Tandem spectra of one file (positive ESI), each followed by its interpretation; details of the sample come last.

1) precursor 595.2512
below 20%: 69.033 [C4H5O+] / 70.073 / 81.069 [C6H9+] / 83.048 / 97.062 [C4H10NaO+] / 105.033 [C7H5O+] / 105.069 / 119.085 [C9H11+] / 135.081 / 135.116 / 159.116 [C12H15+] / 161.095 / 167.084 / 167.104 [C8H16NaO2+] / 189.090 / 197.131 / 201.124 [C12H18NaO+] / 213.091 / 213.160 / 247.021 / 253.120 / 295.168 / 325.180 / 371.181 [C20H28NaO5+] / 385.198 / 397.125 / 411.138 [C21H24NaO7+ loss of C10H16O3] / 431.200 / 447.212 / 493.216 [C27H34NaO7+ loss of C4H6O3] / 507.233
above 20% of base peak: 353.171 [C20H26NaO4+] / 413.192 / 475.208 / 535.229 [C29H36NaO8+ loss of C2H4O2] / 595.250 [C31H40NaO10+ (precursor)]
Call: Ion C31H40NaO10+, likely [M+Na]+ of C31H40O10; structure open. Eluted at 12.8 min.
Ranked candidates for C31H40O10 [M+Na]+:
  COC1CC2OCC2(OC(C)=O)C2C(OC(=O)c3ccccc3)C3(O)CC(O)C(C)C(=C(CO)C(=O)C12C)C3(C)C, p=8%
  CC(=O)OC1CC(OC(C)=O)C2(C)OC2C2C(OC(=O)c3ccccc3)C(C)CC23OC(C(=O)C1(C)C)C(C)C3O, p=5%
  none of these, p=87%

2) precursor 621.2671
below 20%: 83.048 / 93.069 / 119.085 [C9H11+] / 121.065 [C8H9O+] / 133.100 [C10H13+] / 145.100 / 147.080 / 149.096 / 161.095 [C11H13O+] / 169.099 / 173.095 / 195.115 / 201.091 [C13H13O2+] / 209.131 / 213.126 / 219.101 / 227.142 / 241.121 / 251.179 / 269.190 / 279.171 [C18H24NaO+] / 297.184 / 315.194 / 319.165 [C20H24NaO2+] / 357.204 / 397.198 / 441.202 [C27H30NaO4+ loss of C6H12O6] / 499.230 / 519.232 [C29H36NaO7+ loss of C4H6O3] / 579.255 [C31H40NaO9+ loss of C2H2O]
above 20% of base peak: 105.034 [C7H5O+] / 379.187 / 439.207 / 501.223 / 561.245 [C31H38NaO8+ loss of C2H4O2] / 621.266 [C33H42NaO10+ (precursor)]
Call: Ion C33H42NaO10+, likely [M+Na]+ of C33H42O10; structure open. Eluted at 13.1 min.

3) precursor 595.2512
below 20%: 69.034 [C4H5O+] / 79.055 [C6H7+] / 83.009 / 107.086 [C8H11+] / 133.102 [C10H13+] / 145.023 / 145.100 / 148.085 / 149.095 / 155.108 [C9H15O2+] / 159.113 / 161.094 [C9H14NaO+] / 167.086 [C13H11+] / 177.090 / 189.089 [C10H14NaO2+] / 199.124 / 211.111 / 215.108 [C14H15O2+] / 225.127 / 225.163 / 227.144 [C16H19O+] / 298.977 / 365.275 / 371.185 / 387.254 [C24H35O4+] / 411.136 / 447.213 / 475.210 / 493.220 / 554.240
above 20% of base peak: 105.034 [C7H5O+] / 353.171 [C20H26NaO4+] / 413.193 / 507.233 / 535.230 [C29H36NaO8+ loss of C2H4O2] / 595.250 [C31H40NaO10+ (precursor)]
Call: Ion C31H40NaO10+, likely [M+Na]+ of C31H40O10; structure open. Eluted at 12.9 min.
Ranked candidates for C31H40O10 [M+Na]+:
  COC1CC2OCC2(OC(C)=O)C2C(OC(=O)c3ccccc3)C3(O)CC(O)C(C)C(=C(CO)C(=O)C12C)C3(C)C, p=8%
  CC(=O)OC1CC(OC(C)=O)C2(C)OC2C2C(OC(=O)c3ccccc3)C(C)CC23OC(C(=O)C1(C)C)C(C)C3O, p=5%
  COC1C(=O)C2(C)C(OC)CC3OCC3(OC(C)=O)C2C(OC(=O)c2ccccc2)C2(O)CC(O)C(C)=C1C2(C)C, p=4%
  CCOC1C(=O)C2(C)C(O)CC3OCC3(OC(C)=O)C2C(OC(=O)c2ccccc2)C2(O)CC(O)C(C)=C1C2(C)C, p=3%
  none of these, p=80%

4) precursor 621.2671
below 20%: 83.011 [C2H4NaO2+] / 83.049 [C5H7O+] / 105.070 [C8H9+] / 145.101 [C11H13+] / 149.096 [C10H13O+] / 157.100 / 161.095 / 173.096 [C12H13O+] / 175.111 / 185.132 [C14H17+] / 195.117 [C15H15+] / 199.149 [C15H19+] / 201.092 [C13H13O2+] / 209.131 / 213.126 / 227.142 / 239.142 / 241.196 [C18H25+] / 251.178 / 255.173 / 269.189 / 279.175 / 297.184 / 315.195 / 319.166 [C20H24NaO2+] / 397.198 / 441.200 [C27H30NaO4+ loss of C6H12O6] / 499.229 / 501.223 / 519.234 / 579.257 [C31H40NaO9+ loss of C2H2O]
above 20% of base peak: 105.033 [C7H5O+] / 379.188 / 439.209 / 561.246 [C31H38NaO8+ loss of C2H4O2] / 621.267 [C33H42NaO10+ (precursor)]
Call: Ion C33H42NaO10+, likely [M+Na]+ of C33H42O10; structure open. Eluted at 13.1 min.

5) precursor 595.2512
below 20%: 55.054 [C4H7+] / 57.034 [C3H5O+] / 69.034 [C4H5O+] / 105.032 [C5H6NaO+] / 109.063 / 127.078 / 146.030 / 149.132 [C11H17+] / 159.116 [C12H15+] / 175.110 / 183.076 [C11H12NaO+] / 185.132 [C14H17+] / 187.110 / 205.157 [C12H22NaO+] / 243.102 [C15H15O3+] / 249.109 [C12H18NaO4+] / 262.208 / 289.066 / 325.179 / 371.182 / 385.171 / 385.197 / 447.210 / 449.229 / 473.214 / 542.905 / 553.240 [C29H38NaO9+ loss of C2H2O]
above 20% of base peak: 83.049 [C5H7O+] / 135.080 [C9H11O+] / 285.181 [C17H26NaO2+] / 353.171 [C20H26NaO4+] / 413.191 / 475.207 / 507.234 / 535.231 [C29H36NaO8+ loss of C2H4O2] / 595.249 [C31H40NaO10+ (precursor)]
Call: Ion C31H40NaO10+, likely [M+Na]+ of C31H40O10; structure open. Eluted at 12.9 min.

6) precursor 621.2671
below 20%: 83.010 [C2H4NaO2+] / 83.050 [C5H7O+] / 97.102 [C7H13+] / 119.086 [C9H11+] / 121.100 / 133.102 [C10H13+] / 145.101 [C11H13+] / 149.096 [C10H13O+] / 161.095 [C11H13O+] / 173.096 [C12H13O+] / 195.115 / 201.090 / 201.126 / 209.132 / 211.148 [C16H19+] / 213.126 / 219.101 / 227.143 / 237.163 / 251.179 / 269.190 / 279.173 / 297.184 / 315.195 / 319.166 [C20H24NaO2+] / 397.198 / 441.203 [C27H30NaO4+ loss of C6H12O6] / 499.229 / 519.235 / 579.255 [C31H40NaO9+ loss of C2H2O]
above 20% of base peak: 105.034 [C7H5O+] / 379.187 / 439.208 / 501.224 / 561.245 [C31H38NaO8+ loss of C2H4O2] / 621.266 [C33H42NaO10+ (precursor)]
Call: Ion C33H42NaO10+, likely [M+Na]+ of C33H42O10; structure open. Eluted at 13.1 min.

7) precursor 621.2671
below 20%: 83.049 [C5H7O+] / 95.085 [C7H11+] / 105.034 [C7H5O+] / 105.070 [C8H9+] / 107.085 [C8H11+] / 119.085 [C9H11+] / 143.086 [C11H11+] / 145.100 / 149.096 [C10H13O+] / 161.096 / 173.096 [C12H13O+] / 185.132 / 195.115 / 199.112 [C14H15O+] / 199.146 / 201.090 / 211.146 / 213.127 [C15H17O+] / 227.143 / 229.119 / 237.164 [C18H21+] / 255.174 / 269.189 / 279.172 / 297.185 / 319.166 [C20H24NaO2+] / 337.178 / 397.196 / 441.203 [C27H30NaO4+ loss of C6H12O6] / 533.244 / 579.255 [C31H40NaO9+ loss of C2H2O]
above 20% of base peak: 379.188 / 439.209 / 501.223 / 561.244 [C31H38NaO8+ loss of C2H4O2] / 621.267 [C33H42NaO10+ (precursor)]
Call: Ion C33H42NaO10+, likely [M+Na]+ of C33H42O10; structure open. Eluted at 13.2 min.

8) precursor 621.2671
below 20%: 83.049 [C5H7O+] / 119.085 [C9H11+] / 121.101 [C9H13+] / 131.086 [C10H11+] / 145.099 / 147.083 / 149.096 [C10H13O+] / 157.101 [C12H13+] / 159.077 [C9H12NaO+] / 159.115 / 161.095 / 161.130 / 173.095 [C12H13O+] / 199.147 / 201.090 / 209.132 [C16H17+] / 213.127 / 227.142 / 237.162 / 251.180 [C19H23+] / 269.189 / 279.174 / 297.184 / 315.197 [C20H27O3+] / 319.166 [C20H24NaO2+] / 397.197 / 441.199 [C27H30NaO4+ loss of C6H12O6] / 499.229 / 519.234 / 579.254 [C31H40NaO9+ loss of C2H2O]
above 20% of base peak: 105.034 [C7H5O+] / 379.187 / 439.209 / 501.223 / 561.245 [C31H38NaO8+ loss of C2H4O2] / 621.266 [C33H42NaO10+ (precursor)]
Call: Ion C33H42NaO10+, likely [M+Na]+ of C33H42O10; structure open. Eluted at 13.1 min.

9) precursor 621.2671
below 20%: 83.012 / 83.049 [C5H7O+] / 105.034 [C7H5O+] / 107.086 [C8H11+] / 109.101 [C8H13+] / 121.101 [C9H13+] / 145.101 [C11H13+] / 147.080 [C10H11O+] / 149.096 [C10H13O+] / 157.102 [C12H13+] / 161.096 [C11H13O+] / 173.096 [C12H13O+] / 173.130 / 185.133 [C14H17+] / 187.110 [C11H16NaO+] / 195.116 / 199.109 [C12H16NaO+] / 201.091 [C13H13O2+] / 209.132 / 213.127 / 219.103 [C13H15O3+] / 227.142 / 241.193 / 251.176 / 269.189 / 279.174 / 297.186 [C20H25O2+] / 319.166 [C20H24NaO2+] / 441.202 [C27H30NaO4+ loss of C6H12O6] / 519.232 [C29H36NaO7+ loss of C4H6O3] / 579.255 [C31H40NaO9+ loss of C2H2O]
above 20% of base peak: 379.186 [C22H28NaO4+] / 439.210 / 501.223 / 561.245 [C31H38NaO8+ loss of C2H4O2] / 621.267 [C33H42NaO10+ (precursor)]
Call: Ion C33H42NaO10+, likely [M+Na]+ of C33H42O10; structure open. Eluted at 13.2 min.

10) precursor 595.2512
below 20%: 81.069 [C6H9+] / 97.101 [C7H13+] / 105.034 [C7H5O+] / 105.070 [C8H9+] / 123.079 / 123.117 / 135.079 [C7H12NaO+] / 143.084 / 147.079 / 151.110 / 153.070 / 161.096 [C11H13O+] / 163.076 / 185.010 / 185.128 / 189.088 [C10H14NaO2+] / 199.029 / 209.130 / 210.099 / 223.108 [C14H16NaO+] / 253.121 / 261.107 [C13H18NaO4+] / 267.171 [C17H24NaO+] / 307.169 / 325.177 / 353.174 / 371.181 [C20H28NaO5+] / 447.214 / 473.210 / 475.207 / 493.213 / 553.238 [C29H38NaO9+ loss of C2H2O]
above 20% of base peak: 413.194 / 507.235 / 535.230 [C29H36NaO8+ loss of C2H4O2] / 595.249 [C31H40NaO10+ (precursor)]
Call: Ion C31H40NaO10+, likely [M+Na]+ of C31H40O10; structure open. Eluted at 12.8 min.

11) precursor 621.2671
below 20%: 69.070 / 83.010 / 83.049 / 83.086 [C6H11+] / 119.085 [C9H11+] / 143.085 [C11H11+] / 145.102 [C11H13+] / 149.095 / 151.074 / 157.100 / 159.079 / 173.095 / 185.131 / 201.090 / 209.132 / 211.148 / 213.126 / 219.105 / 227.143 / 251.179 / 255.173 / 269.189 / 279.174 / 297.183 / 397.196 [C22H30NaO5+] / 441.202 [C27H30NaO4+ loss of C6H12O6] / 499.226 [C26H36NaO8+ loss of C7H6O2] / 519.233 / 579.253 [C31H40NaO9+ loss of C2H2O]
above 20% of base peak: 105.034 [C7H5O+] / 319.165 [C20H24NaO2+] / 379.186 [C22H28NaO4+] / 439.208 / 501.225 / 561.245 [C31H38NaO8+ loss of C2H4O2] / 621.266 [C33H42NaO10+ (precursor)]
Call: Ion C33H42NaO10+, likely [M+Na]+ of C33H42O10; structure open. Eluted at 13.2 min.

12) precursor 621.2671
below 20%: 83.049 [C5H7O+] / 91.013 / 95.084 / 97.064 / 105.033 [C7H5O+] / 105.069 / 109.102 [C8H13+] / 119.085 [C9H11+] / 128.950 / 147.115 / 149.096 [C10H13O+] / 153.090 / 157.100 / 159.080 [C11H11O+] / 171.116 / 173.095 / 173.131 / 201.090 / 219.100 / 223.110 / 227.142 / 239.143 / 251.178 / 279.171 [C18H24NaO+] / 297.184 / 315.195 / 319.165 [C20H24NaO2+] / 397.193 / 439.209 / 441.201 [C27H30NaO4+ loss of C6H12O6] / 501.224 / 519.232 [C29H36NaO7+ loss of C4H6O3] / 533.247 [C30H38NaO7+ loss of C3H4O3]
above 20% of base peak: 379.187 [C22H28NaO4+] / 561.245 [C31H38NaO8+ loss of C2H4O2] / 621.265 [C33H42NaO10+ (precursor)]
Call: Ion C33H42NaO10+, likely [M+Na]+ of C33H42O10; structure open. Eluted at 13.2 min.

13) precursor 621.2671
below 20%: 83.010 [C2H4NaO2+] / 83.049 [C5H7O+] / 105.068 / 119.084 / 135.042 [C6H8NaO2+] / 145.100 / 147.080 [C10H11O+] / 163.108 [C9H16NaO+] / 173.095 / 173.132 / 177.088 [C9H14NaO2+] / 206.107 / 209.130 / 227.104 [C13H16NaO2+] / 227.142 / 231.134 [C13H20NaO2+] / 235.146 / 237.162 / 239.143 [C17H19O+] / 241.118 [C14H18NaO2+] / 241.193 / 261.160 / 269.191 [C19H25O+] / 315.193 / 322.269 / 329.059 / 374.734 / 387.260 / 473.227 [C28H34NaO5+ loss of C5H8O5]
above 20% of base peak: 105.033 [C7H5O+] / 319.165 [C20H24NaO2+] / 379.186 [C22H28NaO4+] / 439.209 / 501.222 [C29H34NaO6+ loss of C4H8O4] / 561.245 [C31H38NaO8+ loss of C2H4O2] / 621.266 [C33H42NaO10+ (precursor)]
Call: Ion C33H42NaO10+, likely [M+Na]+ of C33H42O10; structure open. Eluted at 13.2 min.

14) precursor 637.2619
below 20%: 77.038 [C6H5+] / 83.049 [C5H7O+] / 97.101 [C7H13+] / 105.033 [C7H5O+] / 131.086 [C10H11+] / 133.100 / 135.080 / 149.095 / 157.101 [C12H13+] / 161.095 / 189.090 / 189.128 [C13H17O+] / 207.104 [C12H15O3+] / 209.132 / 225.126 / 229.122 / 239.177 / 257.189 / 267.173 / 285.184 / 295.169 / 313.178 / 335.160 [C20H24NaO3+] / 353.170 [C20H26NaO4+] / 395.181 [C22H28NaO5+] / 413.193 / 453.151 / 473.212 / 515.223 / 517.217 / 535.228 / 549.245 / 595.250 [C31H40NaO10+ loss of C2H2O]
above 20% of base peak: 455.202 / 577.239 [C31H38NaO9+ loss of C2H4O2] / 637.261 [C33H42NaO11+ (precursor)]
Call: Ion C33H42NaO11+, likely [M+Na]+ of C33H42O11; structure open. Eluted at 13.5 min.

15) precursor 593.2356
below 20%: 57.069 [C4H9+] / 77.038 [C6H5+] / 91.053 / 95.084 / 97.103 / 105.033 [C7H5O+] / 107.048 / 111.082 [C7H11O+] / 119.083 / 121.061 [C6H10NaO+] / 123.078 [C6H12NaO+] / 147.080 / 148.033 / 157.102 [C12H13+] / 177.090 / 187.112 [C13H15O+] / 193.098 / 199.113 [C14H15O+] / 201.126 / 205.084 / 255.173 / 274.000 / 351.155 [C20H24NaO4+] / 369.165 [C20H26NaO5+] / 383.181 [C21H28NaO5+] / 387.260 / 471.195 [C24H32NaO8+ loss of C7H6O2] / 473.192 / 505.219 / 506.329 / 534.217 / 564.375
above 20% of base peak: 135.080 [C9H11O+] / 411.177 / 533.214 [C29H34NaO8+ loss of C2H4O2] / 593.235 [C31H38NaO10+ (precursor)]
Call: The ion is C31H38NaO10+. Eluted at 12.7 min.

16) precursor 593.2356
below 20%: 58.041 / 77.038 / 79.054 [C6H7+] / 81.034 [C5H5O+] / 84.962 / 91.012 / 97.101 [C7H13+] / 105.034 [C7H5O+] / 105.069 [C8H9+] / 107.087 [C8H11+] / 126.051 / 135.081 [C9H11O+] / 159.080 [C11H11O+] / 171.114 / 177.090 [C11H13O2+] / 187.073 [C10H12NaO2+] / 225.122 / 227.104 / 240.226 / 241.118 [C14H18NaO2+] / 283.166 / 308.942 / 351.154 [C20H24NaO4+] / 369.168 / 383.183 / 410.125 / 429.187 / 440.872 / 471.194 / 473.193 / 491.198 / 505.212 / 551.223 [C29H36NaO9+ loss of C2H2O]
above 20% of base peak: 411.178 / 533.213 [C29H34NaO8+ loss of C2H4O2] / 593.235 [C31H38NaO10+ (precursor)]
Call: Ion C31H38NaO10+, likely [M+Na]+ of C31H38O10; structure open. Eluted at 12.7 min.

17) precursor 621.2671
below 20%: 71.050 [C4H7O+] / 83.049 [C5H7O+] / 107.087 [C8H11+] / 109.100 / 135.116 [C10H15+] / 145.100 / 147.080 [C10H11O+] / 147.115 / 149.096 [C10H13O+] / 157.100 / 159.081 [C11H11O+] / 173.102 / 173.127 / 197.131 / 199.108 [C12H16NaO+] / 207.117 [C16H15+] / 209.132 / 213.124 [C13H18NaO+] / 223.147 / 227.142 / 237.164 [C18H21+] / 241.123 [C16H17O2+] / 251.179 / 269.188 / 297.183 / 319.165 [C20H24NaO2+] / 357.204 / 441.203 [C27H30NaO4+ loss of C6H12O6] / 499.227 [C26H36NaO8+ loss of C7H6O2] / 501.224 / 579.252 [C31H40NaO9+ loss of C2H2O]
above 20% of base peak: 105.034 [C7H5O+] / 379.189 / 439.210 / 561.245 [C31H38NaO8+ loss of C2H4O2] / 621.266 [C33H42NaO10+ (precursor)]
Call: Ion C33H42NaO10+, likely [M+Na]+ of C33H42O10; structure open. Eluted at 13.0 min.

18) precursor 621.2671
below 20%: 55.054 [C4H7+] / 83.011 [C2H4NaO2+] / 109.100 / 119.085 [C9H11+] / 133.098 / 137.096 [C9H13O+] / 145.099 / 157.100 [C12H13+] / 163.109 [C9H16NaO+] / 173.095 / 180.092 / 185.131 / 201.091 [C13H13O2+] / 209.132 / 213.127 / 227.142 / 237.163 / 239.140 [C15H20NaO+] / 241.194 / 251.178 / 269.191 [C19H25O+] / 279.172 / 297.186 [C20H25O2+] / 315.190 [C18H28NaO3+] / 319.166 / 337.173 / 441.204 [C27H30NaO4+ loss of C6H12O6] / 499.228 / 519.235 / 533.248 [C30H38NaO7+ loss of C3H4O3]
above 20% of base peak: 105.034 [C7H5O+] / 379.187 / 439.206 / 501.223 / 561.243 [C31H38NaO8+ loss of C2H4O2] / 621.266 [C33H42NaO10+ (precursor)]
Call: Ion C33H42NaO10+, likely [M+Na]+ of C33H42O10; structure open. Eluted at 13.0 min.

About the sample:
Organism or sample type: Euphorbia amygdaloides ssp semiperfoliata
Preparation in this study: Plant extract and fractions analysed by supercritical fluid chromatography (CO2 with ethanol) on an Agilent 6540 QTOF.
Study design: Supercritical fluid chromatography MS/MS of an extract and fractions from the plant Euphorbia amygdaloides ssp semiperfoliata collected in Corsica. The data characterise diterpene content of the extract and its fractions.
Method: SFC-QTOF MS/MS, Agilent 6540, CO2 with ethanol
Study: SFC-MS/MS of extract and fractions from Euphorbia amygdaloides ssp semiperfoliata (Euphorbiaceae, plant)
